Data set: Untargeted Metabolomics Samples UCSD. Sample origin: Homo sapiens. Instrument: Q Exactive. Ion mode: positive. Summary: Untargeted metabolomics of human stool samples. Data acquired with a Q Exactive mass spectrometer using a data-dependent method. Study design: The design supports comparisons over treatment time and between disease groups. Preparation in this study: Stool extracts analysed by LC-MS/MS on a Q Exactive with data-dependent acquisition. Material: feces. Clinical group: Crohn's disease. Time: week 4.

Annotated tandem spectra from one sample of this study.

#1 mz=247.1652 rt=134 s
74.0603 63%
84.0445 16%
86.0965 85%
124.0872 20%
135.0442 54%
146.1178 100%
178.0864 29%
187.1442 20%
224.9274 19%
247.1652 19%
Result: Likely formula C11H22N2O4 ([M+H]+, ion C11H23N2O4+). Class: Carboxylic acids and derivatives. Confidence 0.93.
Possible structures for C11H22N2O4 [M+H]+ (probability): COC(=O)C(CC(C)C)NC(=O)C(N)C(C)O (in silico) (0.10); CCC(C)C(NC(=O)C(N)C(C)O)C(=O)OC (in silico) (0.03); something else (0.87)
Assigned peaks: 74.0603 C3H8NO+; 84.0445 C4H6NO+; 86.0965 C5H12N+; 135.0442 C8H7O2+; 146.1178 C7H16NO2+; 187.1442 C9H19N2O2+ (loss of C2H4O2); 247.1652 precursor

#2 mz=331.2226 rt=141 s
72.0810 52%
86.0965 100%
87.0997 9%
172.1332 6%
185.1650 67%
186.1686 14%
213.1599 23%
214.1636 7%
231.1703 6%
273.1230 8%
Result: Likely formula C16H30N2O5 ([M+H]+, ion C16H31N2O5+). Class: Carboxylic acids and derivatives. Confidence 0.99.
Assigned peaks: 72.0810 C4H10N+; 86.0965 C5H12N+; 172.1332 C9H18NO2+; 185.1650 C10H21N2O+; 213.1599 C11H21N2O2+; 231.1703 C11H23N2O3+

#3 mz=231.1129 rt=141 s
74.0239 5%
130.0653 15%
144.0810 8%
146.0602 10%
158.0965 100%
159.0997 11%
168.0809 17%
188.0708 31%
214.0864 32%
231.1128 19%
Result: Putatively Tetrahydroharman-3-carboxylic acid (C13H14N2O2, [M+H]+): CC1NC(C(=O)O)Cc2c1[nH]c1ccccc21 A positional isomer or stereoisomer could give the same spectrum. Class: Alkaloids and derivatives / Harmala alkaloids.
Assigned peaks: 74.0239 C2H4NO2+; 130.0653 C9H8N+ indolylmethyl (quinolinium); 144.0810 C10H10N+ (loss of C3H5NO2); 146.0602 C9H8NO+ (loss of C4H7NO); 158.0965 C11H12N+ (loss of C2H3NO2); 168.0809 C12H10N+ (loss of CH5NO2); 188.0708 C11H10NO2+ (loss of C2H5N); 214.0864 C13H12NO2+ (loss of NH3); 231.1128 precursor

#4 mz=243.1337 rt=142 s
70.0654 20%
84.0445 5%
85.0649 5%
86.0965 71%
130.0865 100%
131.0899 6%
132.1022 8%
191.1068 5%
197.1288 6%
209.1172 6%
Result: The ion is C11H19N2O4+. Class: Carboxylic acids and derivatives. Confidence 1.00.
Assigned peaks: 70.0654 C4H8N+; 84.0445 C4H6NO+; 85.0649 C5H9O+; 86.0965 C5H12N+; 130.0865 C6H12NO2+; 132.1022 C6H14NO2+; 197.1288 C10H17N2O2+ (loss of CH2O2)

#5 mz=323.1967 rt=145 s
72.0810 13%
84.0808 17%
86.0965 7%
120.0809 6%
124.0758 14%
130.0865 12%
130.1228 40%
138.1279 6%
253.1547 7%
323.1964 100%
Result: Likely formula C17H26N2O4 ([M+H]+, ion C17H27N2O4+). Confidence 0.70.
Assigned peaks: 72.0810 C4H10N+; 84.0808 C5H10N+; 86.0965 C5H12N+; 120.0809 C8H10N+; 124.0758 C7H10NO+; 130.0865 C6H12NO2+; 130.1228 C7H16NO+; 138.1279 C9H16N+; 253.1547 C13H21N2O3+ (loss of C4H6O); 323.1964 precursor

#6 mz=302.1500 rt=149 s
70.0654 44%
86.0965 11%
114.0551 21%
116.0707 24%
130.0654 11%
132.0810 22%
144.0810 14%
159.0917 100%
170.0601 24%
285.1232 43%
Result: Level 3: C16H19N3O3 | [M+H]+ | trp-pro or isomer | NC(Cc1c[nH]c2ccccc12)C(=O)N1CCCC1C(=O)O. Belongs to Carboxylic acids and derivatives.
Assigned peaks: 132.0810 C9H10N+; 144.0810 C10H10N+; 159.0917 C10H11N2+; 170.0601 C11H8NO+; 285.1232 C16H17N2O3+ (loss of NH3)

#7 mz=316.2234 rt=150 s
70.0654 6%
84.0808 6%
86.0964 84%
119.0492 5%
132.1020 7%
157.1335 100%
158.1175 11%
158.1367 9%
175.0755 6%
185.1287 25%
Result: Likely formula C15H29N3O4 ([M+H]+, ion C15H30N3O4+). Confidence 0.98.
Possible structures for C15H29N3O4 [M+H]+ (probability): Ala-Ile-Ile, CCC(C)C(NC(=O)C(NC(=O)C(C)N)C(C)CC)C(=O)O (0.08); Ala-Ile-Leu, CCC(C)C(NC(=O)C(C)N)C(=O)NC(CC(C)C)C(=O)O (0.06); Ala-Leu-Ile, CCC(C)C(NC(=O)C(CC(C)C)NC(=O)C(C)N)C(=O)O (0.05); Ala-Leu-Leu, CC(C)CC(NC(=O)C(CC(C)C)NC(=O)C(C)N)C(=O)O (0.03); something else (0.78)
Assigned peaks: 70.0654 C4H8N+; 84.0808 C5H10N+; 86.0964 C5H12N+; 119.0492 C8H7O+; 132.1020 C6H14NO2+; 157.1335 C8H17N2O+; 158.1175 C8H16NO2+; 185.1287 C9H17N2O2+

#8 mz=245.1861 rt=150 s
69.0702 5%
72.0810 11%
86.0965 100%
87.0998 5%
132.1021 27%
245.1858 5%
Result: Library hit: H-Leu-Ile-OH; C12H24N2O3; [M+H]+; CCC(C)C(NC(=O)C(N)CC(C)C)C(=O)O. Stereochemistry is not determined. Belongs to Organic acids and derivatives > Carboxylic acids and derivatives.
Assigned peaks: 69.0702 C5H9+; 72.0810 C4H10N+; 86.0965 C5H12N+; 132.1021 C6H14NO2+; 245.1858 precursor

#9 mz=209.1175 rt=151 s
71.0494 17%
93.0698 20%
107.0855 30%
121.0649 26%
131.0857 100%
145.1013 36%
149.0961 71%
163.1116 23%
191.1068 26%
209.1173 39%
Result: The ion is C12H17O3+. Confidence 1.00.
Assigned peaks: 71.0494 C4H7O+; 93.0698 C7H9+; 107.0855 C8H11+; 121.0649 C8H9O+ (loss of C4H8O2); 131.0857 C10H11+ (loss of C2H6O3); 145.1013 C11H13+ (loss of CH2O2 + H2O); 149.0961 C10H13O+ (loss of C2H4O2); 163.1116 C11H15O+ (loss of CH2O2); 191.1068 C12H15O2+ (loss of H2O); 209.1173 precursor

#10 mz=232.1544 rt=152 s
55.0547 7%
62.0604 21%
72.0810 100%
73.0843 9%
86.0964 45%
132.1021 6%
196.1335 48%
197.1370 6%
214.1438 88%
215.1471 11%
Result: The ion is C11H22NO4+. Confidence 0.99.
Assigned peaks: 55.0547 C4H7+; 62.0604 C2H8NO+; 72.0810 C4H10N+; 86.0964 C5H12N+; 132.1021 C6H14NO2+; 196.1335 C11H18NO2+ (loss of 2 H2O); 214.1438 C11H20NO3+ (loss of H2O)

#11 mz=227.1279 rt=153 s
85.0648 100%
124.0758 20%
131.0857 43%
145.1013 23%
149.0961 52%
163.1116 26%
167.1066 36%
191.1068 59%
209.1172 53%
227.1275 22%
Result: Level 3: C12H18O4 | [M+H]+ | 12-hydroxyjasmonic acid or isomer | O=C(O)CC1CCC(=O)C1CC=CCCO. Compound class: Lipids and lipid-like molecules > Fatty Acyls.
Assigned peaks: 85.0648 C5H9O+; 131.0857 C10H11+ (loss of C2H8O4); 145.1013 C11H13+ (loss of CH6O4); 149.0961 C10H13O+ (loss of C2H6O3); 163.1116 C11H15O+ (loss of CH2O2 + H2O); 167.1066 C10H15O2+ (loss of C2H4O2); 191.1068 C12H15O2+ (loss of 2 H2O); 209.1172 C12H17O3+ (loss of H2O); 227.1275 precursor

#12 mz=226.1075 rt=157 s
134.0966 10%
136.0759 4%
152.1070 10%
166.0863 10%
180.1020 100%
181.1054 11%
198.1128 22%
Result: The ion is C11H16NO4+. Confidence 1.00.
Assigned peaks: 134.0966 C9H12N+ (loss of C2H4O4); 136.0759 C8H10NO+ (loss of C3H6O3); 152.1070 C9H14NO+ (loss of C2H2O3); 166.0863 C9H12NO2+ (loss of C2H4O2); 180.1020 C10H14NO2+ (loss of CH2O2); 198.1128 C10H16NO3+ (loss of CO)

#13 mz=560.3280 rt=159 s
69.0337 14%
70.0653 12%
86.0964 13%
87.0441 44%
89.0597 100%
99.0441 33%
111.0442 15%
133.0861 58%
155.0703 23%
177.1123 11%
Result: Likely formula C24H46O13 ([M+NH4]+, ion C24H50NO13+). Confidence 0.97.
Assigned peaks: 69.0337 C4H5O+; 87.0441 C4H7O2+; 89.0597 C4H9O2+; 99.0441 C5H7O2+; 111.0442 C6H7O2+; 133.0861 C6H13O3+; 155.0703 C8H11O3+; 177.1123 C8H17O4+

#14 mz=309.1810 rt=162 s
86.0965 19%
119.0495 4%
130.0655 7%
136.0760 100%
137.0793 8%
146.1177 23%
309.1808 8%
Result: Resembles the [M+H]+ spectrum of H-Tyr-Leu-OH (CC(C)CC(NC(=O)C(N)Cc1ccc(O)cc1)C(=O)O, m/z 295.1652); the precursor differs by +CH2. That gives C16H24N2O4 ([M+H]+). Most simply one more CH2 (methylated form or homolog), position undetermined. The formula is firmer than the structure.
Assigned peaks: 86.0965 C5H12N+; 119.0495 C8H7O+; 136.0760 C8H10NO+; 146.1177 C7H16NO2+; 309.1808 precursor

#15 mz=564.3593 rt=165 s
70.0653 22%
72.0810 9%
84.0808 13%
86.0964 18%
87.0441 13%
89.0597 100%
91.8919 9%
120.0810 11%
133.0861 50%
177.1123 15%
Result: The ion is C24H54NO13+. Class: Organooxygen compounds. Confidence 1.00.
Assigned peaks: 87.0441 C4H7O2+; 89.0597 C4H9O2+; 133.0861 C6H13O3+; 177.1123 C8H17O4+

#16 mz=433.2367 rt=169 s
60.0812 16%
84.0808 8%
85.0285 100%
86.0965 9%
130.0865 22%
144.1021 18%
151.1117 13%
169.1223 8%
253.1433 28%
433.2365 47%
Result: Likely formula C20H36N2O6S ([M+H]+, ion C20H37N2O6S+). Confidence 0.92.
Possible structures for C20H36N2O6S [M+H]+ (probability): CCCCCC=CC(CC(=O)OC(CC(=O)[O-])C[N+](C)(C)C)SCC(N)C(=O)O (in silico) (0.14); CCCCCC=CC(CC(=O)OC(CCC(=O)[O-])[N+](C)(C)C)SCC(N)C(=O)O (in silico) (0.03); something else (0.83)
Assigned peaks: 60.0812 C3H10N+; 84.0808 C5H10N+; 85.0285 C4H5O2+; 86.0965 C5H12N+; 130.0865 C6H12NO2+; 144.1021 C7H14NO2+; 151.1117 C10H15O+; 169.1223 C10H17O2+; 253.1433 C14H21O4+; 433.2365 precursor

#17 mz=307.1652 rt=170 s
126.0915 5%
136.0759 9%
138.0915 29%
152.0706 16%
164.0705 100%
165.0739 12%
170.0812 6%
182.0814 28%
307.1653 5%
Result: The ion is C16H23N2O4+. Confidence 0.99.
Assigned peaks: 126.0915 C7H12NO+; 136.0759 C8H10NO+; 138.0915 C8H12NO+; 152.0706 C8H10NO2+; 164.0705 C9H10NO2+; 170.0812 C8H12NO3+; 182.0814 C9H12NO3+; 307.1653 precursor

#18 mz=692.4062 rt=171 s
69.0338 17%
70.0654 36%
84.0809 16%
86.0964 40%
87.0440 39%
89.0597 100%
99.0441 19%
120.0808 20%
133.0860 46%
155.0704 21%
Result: The ion is C30H62NO16+. Confidence 0.95.
Assigned peaks: 69.0338 C4H5O+; 87.0440 C4H7O2+; 89.0597 C4H9O2+; 99.0441 C5H7O2+; 133.0860 C6H13O3+; 155.0704 C8H11O3+

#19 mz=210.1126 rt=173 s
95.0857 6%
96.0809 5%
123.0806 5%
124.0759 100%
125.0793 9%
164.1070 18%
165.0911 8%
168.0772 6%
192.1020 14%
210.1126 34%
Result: Likely formula C11H15NO3 ([M+H]+, ion C11H16NO3+). Confidence 0.76.
Assigned peaks: 95.0857 C7H11+; 96.0809 C6H10N+; 123.0806 C8H11O+ (loss of C3H5NO2); 124.0759 C7H10NO+ (loss of C4H6O2); 164.1070 C10H14NO+ (loss of CH2O2); 165.0911 C10H13O2+ (loss of CH3NO); 192.1020 C11H14NO2+ (loss of H2O); 210.1126 precursor

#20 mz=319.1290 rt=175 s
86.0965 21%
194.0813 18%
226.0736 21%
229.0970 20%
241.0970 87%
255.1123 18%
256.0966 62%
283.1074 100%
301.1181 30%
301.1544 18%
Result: Likely formula C16H18N2O5 ([M+H]+, ion C16H19N2O5+). Confidence 0.94.
Possible structures for C16H18N2O5 [M+H]+ (probability): C=CC1=C(C)C(=O)NC1(O)C=C1NC(=O)C(CCC(=O)O)=C1C (0.19); C=CC1=C(C)C(=O)NC1=CC1(O)NC(=O)C(CCC(=O)O)=C1C (0.08); C=CC1=C(C)C(O)(C=C2NC(=O)C(CCC(=O)O)=C2C)NC1=O (0.06); something else (0.67)
Assigned peaks: 86.0965 C5H12N+; 194.0813 C10H12NO3+; 226.0736 C13H10N2O2+•; 229.0970 C13H13N2O2+ (loss of C3H6O3); 241.0970 C14H13N2O2+ (loss of C2H6O3); 255.1123 C15H15N2O2+ (loss of CH2O2 + H2O); 256.0966 C15H14NO3+ (loss of CH5NO2); 283.1074 C16H15N2O3+ (loss of 2 H2O); 301.1181 C16H17N2O4+ (loss of H2O)

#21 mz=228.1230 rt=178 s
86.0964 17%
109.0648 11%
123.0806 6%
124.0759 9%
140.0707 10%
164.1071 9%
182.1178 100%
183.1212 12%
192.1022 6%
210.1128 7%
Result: Likely formula C11H17NO4 ([M+H]+, ion C11H18NO4+). Confidence 0.92.
Assigned peaks: 86.0964 C5H12N+; 109.0648 C7H9O+; 123.0806 C8H11O+; 124.0759 C7H10NO+; 140.0707 C7H10NO2+ (loss of C4H8O2); 164.1071 C10H14NO+ (loss of CH2O2 + H2O); 182.1178 C10H16NO2+ (loss of CH2O2); 192.1022 C11H14NO2+ (loss of 2 H2O); 210.1128 C11H16NO3+ (loss of H2O)

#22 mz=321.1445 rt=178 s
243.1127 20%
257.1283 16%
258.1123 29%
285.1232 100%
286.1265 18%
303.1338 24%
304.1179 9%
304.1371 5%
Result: Likely formula C16H20N2O5 ([M+H]+, ion C16H21N2O5+). Confidence 0.90.
Assigned peaks: 243.1127 C14H15N2O2+ (loss of C2H6O3); 257.1283 C15H17N2O2+ (loss of CH2O2 + H2O); 258.1123 C15H16NO3+ (loss of CH5NO2); 285.1232 C16H17N2O3+ (loss of 2 H2O); 303.1338 C16H19N2O4+ (loss of H2O); 304.1179 C16H18NO5+ (loss of NH3)

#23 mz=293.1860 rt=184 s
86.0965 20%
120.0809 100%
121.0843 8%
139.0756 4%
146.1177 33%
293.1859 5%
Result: Likely formula C16H24N2O3 ([M+H]+, ion C16H25N2O3+). Class: Carboxylic acids and derivatives. Confidence 0.99.
Possible structures for C16H24N2O3 [M+H]+ (probability): COC(=O)C(CC(C)C)NC(=O)C(N)Cc1ccccc1 (0.46); COC(=O)C(Cc1ccccc1)NC(=O)C(N)CC(C)C (0.07); CCC(C)C(NC(=O)C(N)Cc1ccccc1)C(=O)OC (in silico) (0.03); something else (0.44)
Assigned peaks: 86.0965 C5H12N+; 120.0809 C8H10N+; 139.0756 C8H11O2+; 146.1177 C7H16NO2+; 293.1859 precursor

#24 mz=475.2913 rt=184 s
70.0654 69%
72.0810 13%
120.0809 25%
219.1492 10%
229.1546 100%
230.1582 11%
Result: The ion is C25H39N4O5+. Class: Polypeptides. Confidence 1.00.
Assigned peaks: 70.0654 C4H8N+; 72.0810 C4H10N+; 120.0809 C8H10N+; 219.1492 C13H19N2O+; 229.1546 C11H21N2O3+

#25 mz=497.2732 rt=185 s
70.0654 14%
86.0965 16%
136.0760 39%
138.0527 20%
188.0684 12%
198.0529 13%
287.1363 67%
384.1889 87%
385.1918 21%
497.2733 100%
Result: Likely formula C25H38N4O5 ([M+Na]+, ion C25H38N4NaO5+). Class: Polypeptides. Confidence 0.97.
Possible structures for C25H38N4O5 [M+Na]+ (probability): CCC(C)C(NC(=O)C1CCCN1C(=O)C(Cc1ccccc1)NC(=O)C(N)C(C)C)C(=O)O (in silico) (0.07); CC(C)CC(NC(=O)C1CCCN1C(=O)C(Cc1ccccc1)NC(=O)C(N)C(C)C)C(=O)O (in silico) (0.06); something else (0.87)
Assigned peaks: 70.0654 C4H8N+; 86.0965 C5H12N+; 136.0760 C8H10NO+; 138.0527 C5H9NNaO2+; 188.0684 C9H11NNaO2+; 198.0529 C10H9NNaO2+; 384.1889 C19H27N3NaO4+; 497.2733 precursor

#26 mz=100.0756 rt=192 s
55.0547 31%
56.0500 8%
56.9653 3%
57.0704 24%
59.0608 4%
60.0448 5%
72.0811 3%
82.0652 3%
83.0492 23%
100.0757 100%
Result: The ion is C5H10NO+. Confidence 1.00.
Assigned peaks: 55.0547 C4H7+ (loss of CH3NO); 56.0500 C3H6N+ (loss of C2H4O); 57.0704 C4H9+ (loss of HNCO); 60.0448 C2H6NO+ (loss of C3H4); 72.0811 C4H10N+ (loss of CO); 82.0652 C5H8N+ (loss of H2O); 83.0492 C5H7O+ (loss of NH3); 100.0757 precursor

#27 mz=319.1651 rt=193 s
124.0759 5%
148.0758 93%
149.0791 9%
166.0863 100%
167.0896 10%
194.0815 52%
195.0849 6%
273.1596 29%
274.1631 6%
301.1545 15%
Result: Likely formula C17H22N2O4 ([M+H]+, ion C17H23N2O4+). Confidence 0.96.
Assigned peaks: 124.0759 C7H10NO+; 148.0758 C9H10NO+; 166.0863 C9H12NO2+; 194.0815 C10H12NO3+; 273.1596 C16H21N2O2+ (loss of CH2O2); 301.1545 C17H21N2O3+ (loss of H2O)

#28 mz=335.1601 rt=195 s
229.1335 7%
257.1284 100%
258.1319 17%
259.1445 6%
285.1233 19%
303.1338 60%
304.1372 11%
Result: Likely formula C17H22N2O5 ([M+H]+, ion C17H23N2O5+). Confidence 0.99.
Assigned peaks: 229.1335 C14H17N2O+; 257.1284 C15H17N2O2+ (loss of C2H6O3); 259.1445 C15H19N2O2+ (loss of C2H4O3); 285.1233 C16H17N2O3+ (loss of CH6O2); 303.1338 C16H19N2O4+ (loss of CH4O)

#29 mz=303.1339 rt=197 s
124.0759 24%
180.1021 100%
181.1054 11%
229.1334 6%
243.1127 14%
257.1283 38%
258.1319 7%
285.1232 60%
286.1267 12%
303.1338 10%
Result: The ion is C16H19N2O4+. Confidence 0.99.
Assigned peaks: 124.0759 C7H10NO+; 180.1021 C10H14NO2+; 229.1334 C14H17N2O+ (loss of C2H2O3); 243.1127 C14H15N2O2+ (loss of C2H4O2); 257.1283 C15H17N2O2+ (loss of CH2O2); 285.1232 C16H17N2O3+ (loss of H2O); 303.1338 precursor

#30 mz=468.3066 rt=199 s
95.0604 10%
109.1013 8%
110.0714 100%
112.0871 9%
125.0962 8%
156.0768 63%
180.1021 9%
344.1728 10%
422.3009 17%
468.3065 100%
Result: Likely formula C24H41N3O6 ([M+H]+, ion C24H42N3O6+). Confidence 0.94.
Assigned peaks: 95.0604 C5H7N2+; 109.1013 C8H13+; 110.0714 C5H8N3+; 112.0871 C5H10N3+; 125.0962 C8H13O+; 156.0768 C6H10N3O2+; 180.1021 C10H14NO2+; 422.3009 C23H40N3O4+ (loss of CH2O2); 468.3065 precursor
